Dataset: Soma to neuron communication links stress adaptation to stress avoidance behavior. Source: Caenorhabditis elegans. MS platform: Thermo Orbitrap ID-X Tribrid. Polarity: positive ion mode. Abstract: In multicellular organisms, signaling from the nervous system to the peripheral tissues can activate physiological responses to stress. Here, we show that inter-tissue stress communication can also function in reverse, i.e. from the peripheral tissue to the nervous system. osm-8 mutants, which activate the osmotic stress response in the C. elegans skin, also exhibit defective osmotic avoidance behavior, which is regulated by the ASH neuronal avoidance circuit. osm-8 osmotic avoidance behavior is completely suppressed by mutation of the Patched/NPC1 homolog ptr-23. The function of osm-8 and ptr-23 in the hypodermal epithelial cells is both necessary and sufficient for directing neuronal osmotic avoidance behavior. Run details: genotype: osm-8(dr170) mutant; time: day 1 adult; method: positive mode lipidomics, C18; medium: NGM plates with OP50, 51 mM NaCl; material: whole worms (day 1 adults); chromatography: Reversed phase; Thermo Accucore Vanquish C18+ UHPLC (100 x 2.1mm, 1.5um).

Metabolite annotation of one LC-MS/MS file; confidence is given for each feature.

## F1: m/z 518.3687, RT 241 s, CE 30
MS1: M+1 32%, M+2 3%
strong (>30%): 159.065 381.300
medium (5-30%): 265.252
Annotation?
The ion is C27H52NO8+.
Fragment ions: m/z 159.065 C7H11O4+; m/z 265.252 C18H33O+; m/z 381.300 C23H41O4+

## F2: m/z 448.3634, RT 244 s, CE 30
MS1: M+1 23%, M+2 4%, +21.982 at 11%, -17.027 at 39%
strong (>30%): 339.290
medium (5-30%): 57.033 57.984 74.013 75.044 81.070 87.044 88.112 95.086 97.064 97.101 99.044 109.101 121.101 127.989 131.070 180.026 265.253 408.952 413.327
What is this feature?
The ion is C24H50NO6+.
Fragment ions: m/z 57.033 C3H5O+; m/z 75.044 C3H7O2+; m/z 81.070 C6H9+; m/z 87.044 C4H7O2+; m/z 95.086 C7H11+; m/z 97.064 C6H9O+; m/z 97.101 C7H13+; m/z 99.044 C5H7O2+; m/z 109.101 C8H13+; m/z 121.101 C9H13+; m/z 131.070 C6H11O3+; m/z 339.290 C21H39O3+

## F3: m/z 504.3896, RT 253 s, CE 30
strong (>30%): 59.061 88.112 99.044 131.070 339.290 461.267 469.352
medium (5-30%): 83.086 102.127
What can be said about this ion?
The ion is C27H54NO7+.
Fragment ions: m/z 83.086 C6H11+; m/z 99.044 C5H7O2+; m/z 131.070 C6H11O3+; m/z 469.352 C27H49O6+

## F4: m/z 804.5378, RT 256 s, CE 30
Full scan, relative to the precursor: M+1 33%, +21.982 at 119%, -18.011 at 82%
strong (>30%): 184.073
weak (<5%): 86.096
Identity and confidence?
Unassigned.

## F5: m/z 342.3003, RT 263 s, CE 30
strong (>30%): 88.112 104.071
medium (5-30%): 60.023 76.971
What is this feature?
The ion is C20H40NO3+.
Fragment ions: m/z 88.112 C5H14N+; m/z 104.071 C4H10NO2+

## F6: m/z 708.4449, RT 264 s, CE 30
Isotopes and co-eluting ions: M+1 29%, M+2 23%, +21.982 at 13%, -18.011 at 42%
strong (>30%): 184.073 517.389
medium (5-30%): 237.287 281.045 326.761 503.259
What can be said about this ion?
Unknown.

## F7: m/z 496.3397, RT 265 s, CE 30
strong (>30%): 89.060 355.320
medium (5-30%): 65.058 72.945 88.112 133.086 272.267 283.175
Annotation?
The ion is C24H51NO7P+. Likely class: Glycerophospholipids.
Fragment ions: m/z 88.112 C5H14N+; m/z 355.320 C22H43O3+

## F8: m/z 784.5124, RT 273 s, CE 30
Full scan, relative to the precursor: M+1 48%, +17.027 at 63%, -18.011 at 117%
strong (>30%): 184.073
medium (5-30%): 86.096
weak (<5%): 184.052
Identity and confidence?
The ion is C42H75NO10P+.
Fragment ions: m/z 86.096 C5H12N+; m/z 184.073 C5H15NO4P+

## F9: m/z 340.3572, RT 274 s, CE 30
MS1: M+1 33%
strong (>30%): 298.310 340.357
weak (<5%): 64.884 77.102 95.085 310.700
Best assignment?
The ion is C22H46NO+.
Fragment ions: m/z 95.085 C7H11+; m/z 298.310 C19H40NO+; m/z 340.357 precursor

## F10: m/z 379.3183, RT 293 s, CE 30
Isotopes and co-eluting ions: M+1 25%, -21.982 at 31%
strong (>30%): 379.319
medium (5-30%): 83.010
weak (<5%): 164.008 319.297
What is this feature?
Likely formula C22H44O3 ([M+Na]+, ion C22H44NaO3+). Another ion of the same compound would help confirm this.
Fragment ions: m/z 83.010 C2H4NaO2+; m/z 319.297 C20H40NaO+; m/z 379.319 precursor

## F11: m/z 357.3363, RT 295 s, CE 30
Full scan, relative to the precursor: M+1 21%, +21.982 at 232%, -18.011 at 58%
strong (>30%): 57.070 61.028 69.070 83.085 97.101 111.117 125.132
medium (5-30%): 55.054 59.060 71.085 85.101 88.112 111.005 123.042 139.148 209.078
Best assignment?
Likely formula C22H44O3 ([M+H]+, ion C22H45O3+).
Fragment ions: m/z 55.054 C4H7+; m/z 57.070 C4H9+; m/z 61.028 C2H5O2+; m/z 69.070 C5H9+; m/z 71.085 C5H11+; m/z 83.085 C6H11+; m/z 85.101 C6H13+; m/z 97.101 C7H13+; m/z 111.117 C8H15+; m/z 125.132 C9H17+; m/z 139.148 C10H19+
Ranked candidates for C22H44O3 [M+H]+: 20-hydroxyicosyl acetate, CC(=O)OCCCCCCCCCCCCCCCCCCCCO: 0.23; other: 0.77

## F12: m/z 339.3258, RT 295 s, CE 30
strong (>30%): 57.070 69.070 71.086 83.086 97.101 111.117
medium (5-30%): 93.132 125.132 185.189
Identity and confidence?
The ion is C22H43O2+.
Fragment ions: m/z 57.070 C4H9+; m/z 69.070 C5H9+; m/z 71.086 C5H11+; m/z 83.086 C6H11+; m/z 97.101 C7H13+; m/z 111.117 C8H15+; m/z 125.132 C9H17+; m/z 185.189 C12H25O+

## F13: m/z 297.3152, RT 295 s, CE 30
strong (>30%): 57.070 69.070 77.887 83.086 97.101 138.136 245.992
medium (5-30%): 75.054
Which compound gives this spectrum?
Likely formula C20H40O ([M+H]+, ion C20H41O+).
Fragment ions: m/z 57.070 C4H9+; m/z 69.070 C5H9+; m/z 83.086 C6H11+; m/z 97.101 C7H13+
Ranked candidates for C20H40O [M+H]+: phytol, CC(=CCO)CCCC(C)CCCC(C)CCCC(C)C: 0.26; Isophytol, C=CC(C)(O)CCCC(C)CCCC(C)CCCC(C)C: 0.10; other: 0.64

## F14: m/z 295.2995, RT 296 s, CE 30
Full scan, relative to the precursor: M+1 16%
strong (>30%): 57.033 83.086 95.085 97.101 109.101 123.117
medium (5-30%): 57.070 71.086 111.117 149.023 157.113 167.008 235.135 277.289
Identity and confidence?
The ion is C20H39O+.
Fragment ions: m/z 57.033 C3H5O+; m/z 57.070 C4H9+; m/z 71.086 C5H11+; m/z 83.086 C6H11+; m/z 95.085 C7H11+; m/z 97.101 C7H13+; m/z 109.101 C8H13+; m/z 111.117 C8H15+; m/z 123.117 C9H15+; m/z 277.289 C20H37+

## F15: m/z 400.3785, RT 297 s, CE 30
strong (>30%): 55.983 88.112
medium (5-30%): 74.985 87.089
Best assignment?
The ion is C24H50NO3+.
Fragment ions: m/z 88.112 C5H14N+

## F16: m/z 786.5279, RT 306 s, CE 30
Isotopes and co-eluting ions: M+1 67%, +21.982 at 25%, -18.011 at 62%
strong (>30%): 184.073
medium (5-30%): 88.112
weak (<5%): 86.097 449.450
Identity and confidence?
The ion is C42H77NO10P+.
Fragment ions: m/z 88.112 C5H14N+; m/z 184.073 C5H15NO4P+

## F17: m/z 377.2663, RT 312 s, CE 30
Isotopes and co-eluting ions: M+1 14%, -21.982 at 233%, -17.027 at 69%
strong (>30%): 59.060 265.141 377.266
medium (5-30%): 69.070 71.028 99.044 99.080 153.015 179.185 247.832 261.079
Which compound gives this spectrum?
Likely formula C21H38O4 ([M+Na]+, ion C21H38NaO4+). Another ion of the same compound would help confirm this.
Fragment ions: m/z 69.070 C5H9+; m/z 99.044 C5H7O2+; m/z 99.080 C6H11O+; m/z 153.015 C5H6NaO4+; m/z 265.141 C13H22NaO4+; m/z 377.266 precursor

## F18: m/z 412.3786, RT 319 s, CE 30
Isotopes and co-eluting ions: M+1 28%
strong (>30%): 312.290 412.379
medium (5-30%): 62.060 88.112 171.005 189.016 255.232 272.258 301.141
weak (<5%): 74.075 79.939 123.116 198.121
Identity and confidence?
Likely formula C25H49NO3 ([M+H]+, ion C25H50NO3+).
Fragment ions: m/z 62.060 C2H8NO+; m/z 88.112 C5H14N+; m/z 123.116 C9H15+; m/z 255.232 C16H31O2+; m/z 272.258 C16H34NO2+; m/z 312.290 C19H38NO2+; m/z 412.379 precursor
Ranked candidates for C25H49NO3 [M+H]+: CCCCCCCCCCCCCC(=O)OCCN1C(C)(C)CC(O)CC1(C)C (in silico): 0.19; other: 0.81

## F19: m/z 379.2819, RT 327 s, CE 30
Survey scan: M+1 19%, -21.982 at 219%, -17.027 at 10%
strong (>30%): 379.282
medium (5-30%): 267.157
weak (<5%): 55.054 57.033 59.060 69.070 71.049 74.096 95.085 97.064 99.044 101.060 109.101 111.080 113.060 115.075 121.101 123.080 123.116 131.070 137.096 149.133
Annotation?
Likely formula C21H40O4 ([M+Na]+, ion C21H40NaO4+). Another ion of the same compound would help confirm this.
Fragment ions: m/z 55.054 C4H7+; m/z 57.033 C3H5O+; m/z 69.070 C5H9+; m/z 71.049 C4H7O+; m/z 95.085 C7H11+; m/z 97.064 C6H9O+; m/z 99.044 C5H7O2+; m/z 101.060 C5H9O2+; m/z 109.101 C8H13+; m/z 111.080 C7H11O+; m/z 113.060 C6H9O2+; m/z 115.075 C6H11O2+; m/z 121.101 C9H13+; m/z 123.080 C8H11O+; m/z 123.116 C9H15+; m/z 131.070 C6H11O3+; m/z 137.096 C9H13O+; m/z 149.133 C11H17+; m/z 267.157 C13H24NaO4+; m/z 379.282 precursor

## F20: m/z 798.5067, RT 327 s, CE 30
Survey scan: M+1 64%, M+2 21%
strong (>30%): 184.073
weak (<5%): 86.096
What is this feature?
phosphatidylcholine; PC 38:10; C46H72NO8P; [M+H]+.
Fragment ions: m/z 184.073 C5H15NO4P+

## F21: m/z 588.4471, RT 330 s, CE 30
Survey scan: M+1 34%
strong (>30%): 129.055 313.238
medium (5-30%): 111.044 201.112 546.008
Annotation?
Likely formula C32H58O8 ([M+NH4]+, ion C32H62NO8+).
Fragment ions: m/z 111.044 C6H7O2+; m/z 129.055 C6H9O3+; m/z 201.112 C10H17O4+; m/z 313.238 C18H33O4+

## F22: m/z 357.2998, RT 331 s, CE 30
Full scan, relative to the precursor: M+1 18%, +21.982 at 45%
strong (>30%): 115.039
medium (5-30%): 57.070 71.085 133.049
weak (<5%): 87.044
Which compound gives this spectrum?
Likely formula C21H40O4 ([M+H]+, ion C21H41O4+).
Fragment ions: m/z 57.070 C4H9+; m/z 71.085 C5H11+; m/z 87.044 C4H7O2+; m/z 115.039 C5H7O3+; m/z 133.049 C5H9O4+
Ranked candidates for C21H40O4 [M+H]+: bis(2-ethylhexyl) pentanedioate, CCCCC(CC)COC(=O)CCCC(=O)OCC(CC)CCCC: 0.14; bis(2-ethylhexyl) 2-methylbutanedioate, CCCCC(CC)COC(=O)CC(C)C(=O)OCC(CC)CCCC: 0.03; other: 0.83

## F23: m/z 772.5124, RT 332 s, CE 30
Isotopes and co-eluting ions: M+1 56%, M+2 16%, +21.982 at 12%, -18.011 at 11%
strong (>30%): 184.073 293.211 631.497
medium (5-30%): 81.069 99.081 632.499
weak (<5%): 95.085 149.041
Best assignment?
The ion is C41H75NO10P+.
Fragment ions: m/z 81.069 C6H9+; m/z 99.081 C6H11O+; m/z 184.073 C5H15NO4P+; m/z 293.211 C18H29O3+

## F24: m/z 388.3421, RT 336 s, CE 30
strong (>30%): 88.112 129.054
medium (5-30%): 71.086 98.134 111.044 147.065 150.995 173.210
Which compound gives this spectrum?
The ion is C22H46NO4+. Likely class: Fatty Acyls.
Fragment ions: m/z 71.086 C5H11+; m/z 111.044 C6H7O2+; m/z 129.054 C6H9O3+; m/z 147.065 C6H11O4+

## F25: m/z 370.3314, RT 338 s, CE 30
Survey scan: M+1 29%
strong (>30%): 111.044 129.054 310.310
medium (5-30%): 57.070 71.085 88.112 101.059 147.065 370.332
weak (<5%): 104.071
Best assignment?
The ion is C22H44NO3+.
Fragment ions: m/z 57.070 C4H9+; m/z 71.085 C5H11+; m/z 88.112 C5H14N+; m/z 101.059 C5H9O2+; m/z 104.071 C4H10NO2+; m/z 111.044 C6H7O2+; m/z 129.054 C6H9O3+; m/z 310.310 C20H40NO+; m/z 370.332 precursor
